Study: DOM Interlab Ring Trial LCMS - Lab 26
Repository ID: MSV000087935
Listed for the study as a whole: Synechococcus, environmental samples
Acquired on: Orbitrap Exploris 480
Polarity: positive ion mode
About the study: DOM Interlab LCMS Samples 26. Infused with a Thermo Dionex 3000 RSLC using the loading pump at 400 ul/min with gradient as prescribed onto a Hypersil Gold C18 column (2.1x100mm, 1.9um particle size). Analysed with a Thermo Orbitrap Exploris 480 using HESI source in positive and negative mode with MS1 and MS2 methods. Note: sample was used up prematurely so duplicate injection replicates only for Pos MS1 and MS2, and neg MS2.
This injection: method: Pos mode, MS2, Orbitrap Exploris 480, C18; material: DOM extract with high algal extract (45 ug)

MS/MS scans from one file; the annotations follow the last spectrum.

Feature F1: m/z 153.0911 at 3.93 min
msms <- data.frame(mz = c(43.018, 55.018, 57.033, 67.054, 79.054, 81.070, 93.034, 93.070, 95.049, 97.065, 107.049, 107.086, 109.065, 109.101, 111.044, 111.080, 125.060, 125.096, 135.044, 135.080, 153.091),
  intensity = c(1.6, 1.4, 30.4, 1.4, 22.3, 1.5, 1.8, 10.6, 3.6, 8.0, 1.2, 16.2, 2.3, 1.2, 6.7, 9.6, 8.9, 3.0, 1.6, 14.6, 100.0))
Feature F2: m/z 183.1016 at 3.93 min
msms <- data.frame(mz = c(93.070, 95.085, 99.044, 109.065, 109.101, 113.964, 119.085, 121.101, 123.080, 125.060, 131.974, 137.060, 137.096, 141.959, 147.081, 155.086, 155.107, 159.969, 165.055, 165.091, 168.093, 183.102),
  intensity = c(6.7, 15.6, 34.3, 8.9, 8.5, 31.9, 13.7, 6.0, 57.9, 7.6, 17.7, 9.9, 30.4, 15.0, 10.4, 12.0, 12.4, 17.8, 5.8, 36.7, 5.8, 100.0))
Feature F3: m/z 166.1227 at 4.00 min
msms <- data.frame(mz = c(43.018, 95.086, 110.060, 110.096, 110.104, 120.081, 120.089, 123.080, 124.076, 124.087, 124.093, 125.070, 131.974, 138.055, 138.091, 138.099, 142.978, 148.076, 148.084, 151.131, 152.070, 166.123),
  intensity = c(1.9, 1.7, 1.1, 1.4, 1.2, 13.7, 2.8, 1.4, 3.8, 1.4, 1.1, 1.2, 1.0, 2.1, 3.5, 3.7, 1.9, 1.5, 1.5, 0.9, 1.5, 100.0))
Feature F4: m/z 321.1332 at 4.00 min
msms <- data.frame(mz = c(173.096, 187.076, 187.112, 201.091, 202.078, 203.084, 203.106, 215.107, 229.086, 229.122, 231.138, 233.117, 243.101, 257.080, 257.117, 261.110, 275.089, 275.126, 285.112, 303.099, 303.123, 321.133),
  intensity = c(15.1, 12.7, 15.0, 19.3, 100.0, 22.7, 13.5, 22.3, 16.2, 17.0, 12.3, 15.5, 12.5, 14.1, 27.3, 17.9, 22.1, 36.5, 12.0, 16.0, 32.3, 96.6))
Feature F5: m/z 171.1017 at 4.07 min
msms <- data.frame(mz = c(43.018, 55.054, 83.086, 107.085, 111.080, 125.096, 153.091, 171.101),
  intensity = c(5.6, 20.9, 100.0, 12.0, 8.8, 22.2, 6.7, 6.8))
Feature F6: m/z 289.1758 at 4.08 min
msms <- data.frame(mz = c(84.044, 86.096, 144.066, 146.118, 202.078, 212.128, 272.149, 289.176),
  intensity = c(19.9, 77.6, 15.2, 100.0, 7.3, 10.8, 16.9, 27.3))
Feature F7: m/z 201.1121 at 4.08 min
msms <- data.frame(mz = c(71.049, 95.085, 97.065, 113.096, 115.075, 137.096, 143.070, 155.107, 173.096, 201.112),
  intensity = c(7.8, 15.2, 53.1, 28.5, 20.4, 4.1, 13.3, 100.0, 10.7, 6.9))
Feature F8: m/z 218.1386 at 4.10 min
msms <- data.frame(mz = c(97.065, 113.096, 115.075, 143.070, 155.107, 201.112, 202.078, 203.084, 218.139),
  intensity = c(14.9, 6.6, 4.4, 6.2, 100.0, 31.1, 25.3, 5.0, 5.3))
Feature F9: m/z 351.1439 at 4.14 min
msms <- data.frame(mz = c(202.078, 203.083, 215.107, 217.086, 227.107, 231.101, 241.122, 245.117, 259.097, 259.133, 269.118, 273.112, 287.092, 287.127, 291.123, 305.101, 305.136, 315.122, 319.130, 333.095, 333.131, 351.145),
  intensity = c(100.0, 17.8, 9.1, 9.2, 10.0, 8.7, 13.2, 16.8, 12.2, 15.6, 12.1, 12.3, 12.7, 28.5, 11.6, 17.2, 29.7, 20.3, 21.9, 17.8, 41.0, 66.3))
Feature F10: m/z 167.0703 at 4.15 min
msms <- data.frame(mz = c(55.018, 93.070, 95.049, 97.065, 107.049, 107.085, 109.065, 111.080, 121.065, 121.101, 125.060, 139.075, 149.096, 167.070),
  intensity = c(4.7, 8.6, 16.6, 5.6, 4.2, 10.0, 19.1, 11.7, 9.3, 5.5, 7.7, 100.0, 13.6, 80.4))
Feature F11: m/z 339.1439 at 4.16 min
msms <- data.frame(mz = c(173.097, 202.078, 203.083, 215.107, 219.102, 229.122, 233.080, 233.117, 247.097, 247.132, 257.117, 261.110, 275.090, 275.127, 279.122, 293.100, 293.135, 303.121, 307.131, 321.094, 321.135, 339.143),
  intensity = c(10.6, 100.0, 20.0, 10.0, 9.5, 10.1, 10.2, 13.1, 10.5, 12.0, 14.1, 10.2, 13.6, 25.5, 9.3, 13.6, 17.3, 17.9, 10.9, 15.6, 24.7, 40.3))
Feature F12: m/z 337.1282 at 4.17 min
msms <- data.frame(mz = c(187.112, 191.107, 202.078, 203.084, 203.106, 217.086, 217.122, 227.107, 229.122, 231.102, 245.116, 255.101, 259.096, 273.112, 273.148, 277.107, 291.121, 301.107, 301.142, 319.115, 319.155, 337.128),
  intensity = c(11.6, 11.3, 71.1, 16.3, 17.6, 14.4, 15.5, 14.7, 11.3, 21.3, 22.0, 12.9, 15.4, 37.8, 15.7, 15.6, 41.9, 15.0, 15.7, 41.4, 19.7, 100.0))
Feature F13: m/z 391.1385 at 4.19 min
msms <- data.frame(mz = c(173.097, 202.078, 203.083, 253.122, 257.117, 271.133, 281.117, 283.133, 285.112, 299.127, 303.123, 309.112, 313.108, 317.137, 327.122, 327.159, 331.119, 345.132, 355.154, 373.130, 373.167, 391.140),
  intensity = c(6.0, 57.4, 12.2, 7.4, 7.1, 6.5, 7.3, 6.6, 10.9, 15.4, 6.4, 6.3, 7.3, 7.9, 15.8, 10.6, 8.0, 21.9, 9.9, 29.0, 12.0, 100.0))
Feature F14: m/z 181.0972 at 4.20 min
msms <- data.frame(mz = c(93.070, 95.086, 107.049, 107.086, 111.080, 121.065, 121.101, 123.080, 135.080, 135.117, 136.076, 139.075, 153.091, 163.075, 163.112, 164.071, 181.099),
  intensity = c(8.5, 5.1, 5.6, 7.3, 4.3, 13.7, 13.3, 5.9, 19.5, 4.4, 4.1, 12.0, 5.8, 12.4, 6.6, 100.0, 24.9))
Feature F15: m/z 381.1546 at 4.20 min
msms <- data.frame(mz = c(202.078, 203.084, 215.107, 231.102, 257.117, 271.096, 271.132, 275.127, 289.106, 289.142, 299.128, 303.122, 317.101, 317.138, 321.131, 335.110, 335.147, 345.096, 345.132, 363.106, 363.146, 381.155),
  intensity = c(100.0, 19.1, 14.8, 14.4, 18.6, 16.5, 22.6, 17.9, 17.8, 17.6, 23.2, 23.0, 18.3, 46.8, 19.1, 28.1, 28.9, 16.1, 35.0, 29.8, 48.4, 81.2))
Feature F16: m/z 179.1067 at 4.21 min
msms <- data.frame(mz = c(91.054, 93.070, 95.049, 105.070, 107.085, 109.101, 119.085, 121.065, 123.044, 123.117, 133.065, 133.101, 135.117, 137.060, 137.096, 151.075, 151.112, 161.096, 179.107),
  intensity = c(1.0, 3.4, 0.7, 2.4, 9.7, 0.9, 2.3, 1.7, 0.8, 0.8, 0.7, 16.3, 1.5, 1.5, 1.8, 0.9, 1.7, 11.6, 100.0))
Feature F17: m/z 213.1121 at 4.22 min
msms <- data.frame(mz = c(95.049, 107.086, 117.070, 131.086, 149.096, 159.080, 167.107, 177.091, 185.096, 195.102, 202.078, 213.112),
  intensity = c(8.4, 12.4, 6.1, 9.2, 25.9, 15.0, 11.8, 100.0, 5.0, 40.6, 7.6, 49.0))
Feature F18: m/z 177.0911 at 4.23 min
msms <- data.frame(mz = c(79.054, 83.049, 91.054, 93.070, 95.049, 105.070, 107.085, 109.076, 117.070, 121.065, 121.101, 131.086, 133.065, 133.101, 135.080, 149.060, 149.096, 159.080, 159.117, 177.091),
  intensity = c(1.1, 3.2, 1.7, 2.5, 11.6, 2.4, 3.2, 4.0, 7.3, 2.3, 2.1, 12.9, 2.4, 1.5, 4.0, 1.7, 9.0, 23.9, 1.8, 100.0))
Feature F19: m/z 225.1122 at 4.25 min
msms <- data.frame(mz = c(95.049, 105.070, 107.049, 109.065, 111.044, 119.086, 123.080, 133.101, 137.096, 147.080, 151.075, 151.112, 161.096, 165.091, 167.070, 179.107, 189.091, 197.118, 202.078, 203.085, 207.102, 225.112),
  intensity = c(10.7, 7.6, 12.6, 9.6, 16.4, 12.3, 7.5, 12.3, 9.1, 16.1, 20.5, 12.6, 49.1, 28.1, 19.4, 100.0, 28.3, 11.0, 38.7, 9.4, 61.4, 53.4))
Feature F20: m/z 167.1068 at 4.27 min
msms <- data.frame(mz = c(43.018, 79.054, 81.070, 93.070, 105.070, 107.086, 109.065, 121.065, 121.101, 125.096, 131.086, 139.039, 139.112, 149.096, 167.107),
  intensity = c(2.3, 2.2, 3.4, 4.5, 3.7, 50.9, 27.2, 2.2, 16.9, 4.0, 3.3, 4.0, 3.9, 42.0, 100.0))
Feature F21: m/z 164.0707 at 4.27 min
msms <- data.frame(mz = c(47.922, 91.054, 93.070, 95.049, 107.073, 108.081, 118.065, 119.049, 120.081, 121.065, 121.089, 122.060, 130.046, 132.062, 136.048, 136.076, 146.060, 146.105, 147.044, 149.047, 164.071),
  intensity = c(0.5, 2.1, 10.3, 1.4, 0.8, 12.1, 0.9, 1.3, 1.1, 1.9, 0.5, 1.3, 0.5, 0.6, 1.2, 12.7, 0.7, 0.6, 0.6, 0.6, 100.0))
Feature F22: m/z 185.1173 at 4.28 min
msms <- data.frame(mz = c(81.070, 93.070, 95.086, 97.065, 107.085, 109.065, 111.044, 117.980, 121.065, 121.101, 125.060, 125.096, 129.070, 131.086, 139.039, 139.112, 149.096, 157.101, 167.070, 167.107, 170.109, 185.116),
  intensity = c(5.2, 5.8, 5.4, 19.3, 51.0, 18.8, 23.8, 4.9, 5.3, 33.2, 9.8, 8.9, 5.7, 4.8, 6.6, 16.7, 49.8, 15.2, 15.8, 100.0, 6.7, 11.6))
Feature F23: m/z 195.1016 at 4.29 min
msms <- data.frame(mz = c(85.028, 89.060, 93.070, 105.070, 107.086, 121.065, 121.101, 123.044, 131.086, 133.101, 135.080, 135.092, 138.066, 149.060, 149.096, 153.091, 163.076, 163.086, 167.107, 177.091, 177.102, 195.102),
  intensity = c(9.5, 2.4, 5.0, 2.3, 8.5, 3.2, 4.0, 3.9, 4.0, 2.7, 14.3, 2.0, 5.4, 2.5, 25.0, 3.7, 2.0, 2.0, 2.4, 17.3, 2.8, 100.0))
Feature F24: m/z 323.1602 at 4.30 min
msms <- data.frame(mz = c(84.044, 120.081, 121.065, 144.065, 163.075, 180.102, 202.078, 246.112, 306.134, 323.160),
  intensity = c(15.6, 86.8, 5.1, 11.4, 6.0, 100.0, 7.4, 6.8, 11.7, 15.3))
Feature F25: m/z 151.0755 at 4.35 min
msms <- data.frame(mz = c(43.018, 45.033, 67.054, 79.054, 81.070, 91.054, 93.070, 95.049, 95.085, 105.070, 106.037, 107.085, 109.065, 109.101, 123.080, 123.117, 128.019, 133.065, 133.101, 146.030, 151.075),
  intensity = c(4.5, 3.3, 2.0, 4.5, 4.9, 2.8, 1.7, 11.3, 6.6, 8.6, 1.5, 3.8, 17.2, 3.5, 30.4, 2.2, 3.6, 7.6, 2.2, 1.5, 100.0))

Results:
F1 (153.0911): Ion formula C9H13O2+; adduct and structure open.
Peak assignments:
- 43.018 = C2H3O+
- 55.018 = C3H3O+ (C6H10O lost)
- 57.033 = C3H5O+ (C6H8O lost)
- 67.054 = C5H7+ (C4H6O2 lost)
- 79.054 = C6H7+ (C3H6O2 lost)
- 81.070 = C6H9+ (C3H4O2 lost)
- 93.034 = C6H5O+ (C3H8O lost)
- 93.070 = C7H9+ (C2H4O2 lost)
- 95.049 = C6H7O+ (C3H6O lost)
- 97.065 = C6H9O+ (C3H4O lost)
- 107.049 = C7H7O+ (C2H6O lost)
- 107.086 = C8H11+ (CH2O2 lost)
- 109.065 = C7H9O+ (C2H4O lost)
- 109.101 = C8H13+ (CO2 lost)
- 111.044 = C6H7O2+ (C3H6 lost)
- 111.080 = C7H11O+ (C2H2O lost)
- 125.060 = C7H9O2+ (C2H4 lost)
- 125.096 = C8H13O+ (CO lost)
- 135.080 = C9H11O+ (H2O lost)
- 153.091 = C9H13O2+ (precursor)
F2 (183.1016): Ion formula C10H15O3+; adduct and structure open.
Peak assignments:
- 93.070 = C7H9+ (C3H6O3 lost)
- 95.085 = C7H11+ (C3H4O3 lost)
- 99.044 = C5H7O2+ (C5H8O lost)
- 109.065 = C7H9O+ (C3H6O2 lost)
- 109.101 = C8H13+ (C2H2O3 lost)
- 119.085 = C9H11+ (CH2O2 + H2O lost)
- 125.060 = C7H9O2+ (C3H6O lost)
- 137.060 = C8H9O2+ (C2H6O lost)
- 137.096 = C9H13O+ (CH2O2 lost)
- 147.081 = C10H11O+ (2 H2O lost)
- 155.107 = C9H15O2+ (CO lost)
- 165.091 = C10H13O2+ (H2O lost)
- 183.102 = C10H15O3+ (precursor)
F3 (166.1227): Ion formula C10H16NO+; adduct and structure open.
Peak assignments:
- 43.018 = C2H3O+
- 95.086 = C7H11+ (C3H5NO lost)
- 110.060 = C6H8NO+ (C4H8 lost)
- 110.096 = C7H12N+ (C3H4O lost)
- 120.081 = C8H10N+ (C2H6O lost)
- 124.076 = C7H10NO+ (C3H6 lost)
- 138.091 = C8H12NO+ (C2H4 lost)
- 166.123 = C10H16NO+ (precursor)
F4 (321.1332): C17H21O6+; most likely C17H20O6 as [M+H]+. No structure assigned.
Peak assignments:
- 173.096 = C12H13O+
- 187.076 = C12H11O2+
- 187.112 = C13H15O+
- 201.091 = C13H13O2+
- 203.106 = C13H15O2+
- 215.107 = C14H15O2+
- 229.086 = C14H13O3+ (C3H8O3 lost)
- 229.122 = C15H17O2+ (C2H4O4 lost)
- 231.138 = C15H19O2+ (C2H2O4 lost)
- 233.117 = C14H17O3+ (C3H4O3 lost)
- 243.101 = C15H15O3+ (C2H6O3 lost)
- 257.080 = C15H13O4+ (C2H8O2 lost)
- 257.117 = C16H17O3+ (CH2O2 + H2O lost)
- 285.112 = C17H17O4+ (2 H2O lost)
- 303.123 = C17H19O5+ (H2O lost)
- 321.133 = C17H21O6+ (precursor)
F5 (171.1017): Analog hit: Suberic acid | O=C(O)CCCCCCC(=O)O | [M+H-H2O]+ | delta +14.0157 | +CH2. That gives C9H15O3+. The link is tentative.
Peak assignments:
- 55.054 = C4H7+
- 83.086 = C6H11+ (C3H4O3 lost)
- 107.085 = C8H11+ (CH2O2 + H2O lost)
- 111.080 = C7H11O+ (C2H4O2 lost)
- 125.096 = C8H13O+ (CH2O2 lost)
- 153.091 = C9H13O2+ (H2O lost)
- 171.101 = C9H15O3+ (precursor)
F6 (289.1758): C13H25N2O5+; most likely C13H24N2O5 as [M+H]+. No structure assigned. Class: Carboxylic acids and derivatives.
Peak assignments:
- 84.044 = C4H6NO+
- 86.096 = C5H12N+
- 144.066 = C6H10NO3+
- 146.118 = C7H16NO2+
- 212.128 = C11H18NO3+ (C2H7NO2 lost)
- 272.149 = C13H22NO5+ (NH3 lost)
- 289.176 = C13H25N2O5+ (precursor)
Ranked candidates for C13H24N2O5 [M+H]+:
- COC(=O)C(N)CCC(=O)NC(CC(C)C)C(=O)OC (in silico) (0.13)
- none of these (0.87)
F7 (201.1121): Ion formula C10H17O4+; adduct and structure open. May be an in-source fragment of F8.
Peak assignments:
- 71.049 = C4H7O+
- 95.085 = C7H11+
- 97.065 = C6H9O+
- 113.096 = C7H13O+ (C3H4O3 lost)
- 115.075 = C6H11O2+ (C4H6O2 lost)
- 137.096 = C9H13O+ (CH2O2 + H2O lost)
- 143.070 = C7H11O3+ (C3H6O lost)
- 155.107 = C9H15O2+ (CH2O2 lost)
- 201.112 = C10H17O4+ (precursor)
F8 (218.1386): Ion formula C10H20NO4+; adduct and structure open.
Peak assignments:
- 97.065 = C6H9O+
- 113.096 = C7H13O+
- 115.075 = C6H11O2+
- 143.070 = C7H11O3+ (C3H9NO lost)
- 155.107 = C9H15O2+ (CH5NO2 lost)
- 201.112 = C10H17O4+ (NH3 lost)
- 218.139 = C10H20NO4+ (precursor)
F9 (351.1439): Ion formula C18H23O7+; adduct and structure open.
Peak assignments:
- 215.107 = C14H15O2+
- 217.086 = C13H13O3+
- 227.107 = C15H15O2+
- 231.101 = C14H15O3+
- 241.122 = C16H17O2+
- 245.117 = C15H17O3+
- 259.097 = C15H15O4+ (C3H8O3 lost)
- 259.133 = C16H19O3+ (C2H4O4 lost)
- 269.118 = C17H17O3+ (CH6O4 lost)
- 273.112 = C16H17O4+ (C2H6O3 lost)
- 287.092 = C16H15O5+ (C2H8O2 lost)
- 287.127 = C17H19O4+ (CH2O2 + H2O lost)
- 291.123 = C16H19O5+ (C2H4O2 lost)
- 305.101 = C16H17O6+ (C2H6O lost)
- 315.122 = C18H19O5+ (2 H2O lost)
- 351.145 = C18H23O7+ (precursor)
F10 (167.0703): Ion formula C9H11O3+; adduct and structure open.
Peak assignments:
- 55.018 = C3H3O+
- 93.070 = C7H9+ (C2H2O3 lost)
- 95.049 = C6H7O+ (C3H4O2 lost)
- 97.065 = C6H9O+ (C3H2O2 lost)
- 107.049 = C7H7O+ (C2H4O2 lost)
- 109.065 = C7H9O+ (C2H2O2 lost)
- 111.080 = C7H11O+ (C2O2 lost)
- 121.065 = C8H9O+ (CH2O2 lost)
- 125.060 = C7H9O2+ (C2H2O lost)
- 139.075 = C8H11O2+ (CO lost)
- 167.070 = C9H11O3+ (precursor)
F11 (339.1439): C17H23O7+; most likely C17H22O7 as [M+H]+. No structure assigned.
Peak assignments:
- 173.097 = C12H13O+
- 215.107 = C14H15O2+
- 219.102 = C13H15O3+
- 229.122 = C15H17O2+
- 233.080 = C13H13O4+
- 233.117 = C14H17O3+
- 247.097 = C14H15O4+ (C3H8O3 lost)
- 257.117 = C16H17O3+ (CH6O4 lost)
- 275.127 = C16H19O4+ (CH2O2 + H2O lost)
- 279.122 = C15H19O5+ (C2H4O2 lost)
- 339.143 = C17H23O7+ (precursor)
F12 (337.1282): Ion formula C17H21O7+; adduct and structure open.
Peak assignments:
- 187.112 = C13H15O+
- 191.107 = C12H15O2+
- 203.106 = C13H15O2+
- 217.086 = C13H13O3+
- 217.122 = C14H17O2+
- 227.107 = C15H15O2+
- 229.122 = C15H17O2+
- 231.102 = C14H15O3+
- 245.116 = C15H17O3+ (C2H4O4 lost)
- 255.101 = C16H15O3+ (CH6O4 lost)
- 259.096 = C15H15O4+ (C2H6O3 lost)
- 273.112 = C16H17O4+ (CH2O2 + H2O lost)
- 277.107 = C15H17O5+ (C2H4O2 lost)
- 301.107 = C17H17O5+ (2 H2O lost)
- 337.128 = C17H21O7+ (precursor)
F13 (391.1385): Ion formula C20H23O8+; adduct and structure open.
Peak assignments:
- 173.097 = C12H13O+
- 253.122 = C17H17O2+
- 257.117 = C16H17O3+
- 271.133 = C17H19O3+
- 281.117 = C18H17O3+
- 283.133 = C18H19O3+
- 285.112 = C17H17O4+
- 299.127 = C18H19O4+ (C2H4O4 lost)
- 303.123 = C17H19O5+ (C3H4O3 lost)
- 309.112 = C19H17O4+ (CH6O4 lost)
- 313.108 = C18H17O5+ (C2H6O3 lost)
- 327.122 = C19H19O5+ (CH2O2 + H2O lost)
- 345.132 = C19H21O6+ (CH2O2 lost)
- 391.140 = C20H23O8+ (precursor)
F14 (181.0972): Ion formula C9H13N2O2+; adduct and structure open.
Peak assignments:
- 93.070 = C7H9+ (C2H4N2O2 lost)
- 95.086 = C7H11+ (C2H2N2O2 lost)
- 107.049 = C7H7O+ (C2H6N2O lost)
- 107.086 = C8H11+ (CH2N2O2 lost)
- 111.080 = C7H11O+ (C2H2N2O lost)
- 121.065 = C8H9O+ (CH4N2O lost)
- 136.076 = C8H10NO+ (CH3NO lost)
- 139.075 = C8H11O2+ (CH2N2 lost)
- 164.071 = C9H10NO2+ (NH3 lost)
- 181.099 = C9H13N2O2+ (precursor)
F15 (381.1546): C19H25O8+; most likely C19H24O8 as [M+H]+. No structure assigned.
Peak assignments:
- 215.107 = C14H15O2+
- 231.102 = C14H15O3+
- 257.117 = C16H17O3+
- 271.096 = C16H15O4+
- 271.132 = C17H19O3+
- 289.106 = C16H17O5+ (C3H8O3 lost)
- 299.128 = C18H19O4+ (CH6O4 lost)
- 303.122 = C17H19O5+ (C2H6O3 lost)
- 317.138 = C18H21O5+ (CH2O2 + H2O lost)
- 381.155 = C19H25O8+ (precursor)
F16 (179.1067): Ion formula C11H15O2+; adduct and structure open. May be an in-source fragment of F19.
Peak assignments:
- 91.054 = C7H7+ (C4H8O2 lost)
- 93.070 = C7H9+ (C4H6O2 lost)
- 95.049 = C6H7O+ (C5H8O lost)
- 105.070 = C8H9+ (C3H6O2 lost)
- 107.085 = C8H11+ (C3H4O2 lost)
- 109.101 = C8H13+ (C3H2O2 lost)
- 119.085 = C9H11+ (C2H4O2 lost)
- 121.065 = C8H9O+ (C3H6O lost)
- 123.044 = C7H7O2+ (C4H8 lost)
- 123.117 = C9H15+ (C2O2 lost)
- 133.065 = C9H9O+ (C2H6O lost)
- 133.101 = C10H13+ (CH2O2 lost)
- 135.117 = C10H15+ (CO2 lost)
- 137.060 = C8H9O2+ (C3H6 lost)
- 137.096 = C9H13O+ (C2H2O lost)
- 151.075 = C9H11O2+ (C2H4 lost)
- 151.112 = C10H15O+ (CO lost)
- 161.096 = C11H13O+ (H2O lost)
- 179.107 = C11H15O2+ (precursor)
F17 (213.1121): C11H17O4+; most likely C11H16O4 as [M+H]+. No structure assigned.
Peak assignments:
- 95.049 = C6H7O+
- 107.086 = C8H11+
- 117.070 = C9H9+ (C2H8O4 lost)
- 131.086 = C10H11+ (CH6O4 lost)
- 149.096 = C10H13O+ (CH2O2 + H2O lost)
- 159.080 = C11H11O+ (3 H2O lost)
- 167.107 = C10H15O2+ (CH2O2 lost)
- 177.091 = C11H13O2+ (2 H2O lost)
- 195.102 = C11H15O3+ (H2O lost)
- 213.112 = C11H17O4+ (precursor)
F18 (177.0911): Ion formula C11H13O2+; adduct and structure open.
Peak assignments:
- 79.054 = C6H7+ (C5H6O2 lost)
- 83.049 = C5H7O+ (C6H6O lost)
- 91.054 = C7H7+ (C4H6O2 lost)
- 93.070 = C7H9+ (C4H4O2 lost)
- 95.049 = C6H7O+ (C5H6O lost)
- 105.070 = C8H9+ (C3H4O2 lost)
- 107.085 = C8H11+ (C3H2O2 lost)
- 117.070 = C9H9+ (C2H4O2 lost)
- 121.065 = C8H9O+ (C3H4O lost)
- 131.086 = C10H11+ (CH2O2 lost)
- 133.065 = C9H9O+ (C2H4O lost)
- 133.101 = C10H13+ (CO2 lost)
- 135.080 = C9H11O+ (C2H2O lost)
- 149.060 = C9H9O2+ (C2H4 lost)
- 149.096 = C10H13O+ (CO lost)
- 159.080 = C11H11O+ (H2O lost)
- 177.091 = C11H13O2+ (precursor)
F19 (225.1122): C12H17O4+; most likely C12H16O4 as [M+H]+. No structure assigned.
Peak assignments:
- 95.049 = C6H7O+
- 105.070 = C8H9+
- 107.049 = C7H7O+
- 109.065 = C7H9O+
- 111.044 = C6H7O2+
- 119.086 = C9H11+
- 133.101 = C10H13+ (C2H4O4 lost)
- 137.096 = C9H13O+ (C3H4O3 lost)
- 147.080 = C10H11O+ (C2H6O3 lost)
- 151.075 = C9H11O2+ (C3H6O2 lost)
- 151.112 = C10H15O+ (C2H2O3 lost)
- 161.096 = C11H13O+ (CH2O2 + H2O lost)
- 165.091 = C10H13O2+ (C2H4O2 lost)
- 167.070 = C9H11O3+ (C3H6O lost)
- 179.107 = C11H15O2+ (CH2O2 lost)
- 189.091 = C12H13O2+ (2 H2O lost)
- 197.118 = C11H17O3+ (CO lost)
- 207.102 = C12H15O3+ (H2O lost)
- 225.112 = C12H17O4+ (precursor)
F20 (167.1068): Ion formula C10H15O2+; adduct and structure open. May be an in-source fragment of F22.
Peak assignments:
- 43.018 = C2H3O+
- 79.054 = C6H7+ (C4H8O2 lost)
- 81.070 = C6H9+ (C4H6O2 lost)
- 93.070 = C7H9+ (C3H6O2 lost)
- 105.070 = C8H9+ (C2H6O2 lost)
- 107.086 = C8H11+ (C2H4O2 lost)
- 109.065 = C7H9O+ (C3H6O lost)
- 121.065 = C8H9O+ (C2H6O lost)
- 125.096 = C8H13O+ (C2H2O lost)
- 131.086 = C10H11+ (2 H2O lost)
- 139.112 = C9H15O+ (CO lost)
- 149.096 = C10H13O+ (H2O lost)
- 167.107 = C10H15O2+ (precursor)
F21 (164.0707): Ion formula C9H10NO2+; adduct and structure open. Possibly formed in the source.
Peak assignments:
- 91.054 = C7H7+ (C2H3NO2 lost)
- 93.070 = C7H9+ (C2HNO2 lost)
- 95.049 = C6H7O+ (C3H3NO lost)
- 108.081 = C7H10N+ (C2O2 lost)
- 118.065 = C8H8N+ (CH2O2 lost)
- 119.049 = C8H7O+ (CH3NO lost)
- 120.081 = C8H10N+ (CO2 lost)
- 121.065 = C8H9O+ (HNCO lost)
- 122.060 = C7H8NO+ (C2H2O lost)
- 136.076 = C8H10NO+ (CO lost)
- 146.060 = C9H8NO+ (H2O lost)
- 147.044 = C9H7O2+ (NH3 lost)
- 164.071 = C9H10NO2+ (precursor)
F22 (185.1173): Ion formula C10H17O3+; adduct and structure open.
Peak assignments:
- 81.070 = C6H9+
- 93.070 = C7H9+ (C3H8O3 lost)
- 95.086 = C7H11+ (C3H6O3 lost)
- 97.065 = C6H9O+ (C4H8O2 lost)
- 107.085 = C8H11+ (C2H6O3 lost)
- 109.065 = C7H9O+ (C3H8O2 lost)
- 111.044 = C6H7O2+ (C4H10O lost)
- 121.065 = C8H9O+ (C2H8O2 lost)
- 125.060 = C7H9O2+ (C3H8O lost)
- 125.096 = C8H13O+ (C2H4O2 lost)
- 131.086 = C10H11+ (3 H2O lost)
- 139.112 = C9H15O+ (CH2O2 lost)
- 149.096 = C10H13O+ (2 H2O lost)
- 167.107 = C10H15O2+ (H2O lost)
- 185.116 = C10H17O3+ (precursor)
F23 (195.1016): Ion formula C11H15O3+; adduct and structure open.
Peak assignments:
- 85.028 = C4H5O2+
- 93.070 = C7H9+
- 105.070 = C8H9+ (C3H6O3 lost)
- 107.086 = C8H11+ (C3H4O3 lost)
- 121.065 = C8H9O+ (C3H6O2 lost)
- 123.044 = C7H7O2+ (C4H8O lost)
- 131.086 = C10H11+ (CH2O2 + H2O lost)
- 133.101 = C10H13+ (CH2O3 lost)
- 135.080 = C9H11O+ (C2H4O2 lost)
- 149.060 = C9H9O2+ (C2H6O lost)
- 149.096 = C10H13O+ (CH2O2 lost)
- 153.091 = C9H13O2+ (C2H2O lost)
- 163.076 = C10H11O2+ (CH4O lost)
- 167.107 = C10H15O2+ (CO lost)
- 177.091 = C11H13O2+ (H2O lost)
- 195.102 = C11H15O3+ (precursor)
F24 (323.1602): Ion formula C16H23N2O5+; adduct and structure open.
Peak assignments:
- 84.044 = C4H6NO+
- 120.081 = C8H10N+
- 121.065 = C8H9O+
- 144.065 = C6H10NO3+
- 163.075 = C10H11O2+
- 180.102 = C10H14NO2+
- 246.112 = C14H16NO3+ (C2H7NO2 lost)
- 306.134 = C16H20NO5+ (NH3 lost)
- 323.160 = C16H23N2O5+ (precursor)
F25 (151.0755): Ion formula C9H11O2+; adduct and structure open.
Peak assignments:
- 43.018 = C2H3O+
- 45.033 = C2H5O+
- 67.054 = C5H7+ (C4H4O2 lost)
- 79.054 = C6H7+ (C3H4O2 lost)
- 81.070 = C6H9+ (C3H2O2 lost)
- 91.054 = C7H7+ (C2H4O2 lost)
- 93.070 = C7H9+ (C2H2O2 lost)
- 95.049 = C6H7O+ (C3H4O lost)
- 95.085 = C7H11+ (C2O2 lost)
- 105.070 = C8H9+ (CH2O2 lost)
- 107.085 = C8H11+ (CO2 lost)
- 109.065 = C7H9O+ (C2H2O lost)
- 133.065 = C9H9O+ (H2O lost)
- 151.075 = C9H11O2+ (precursor)
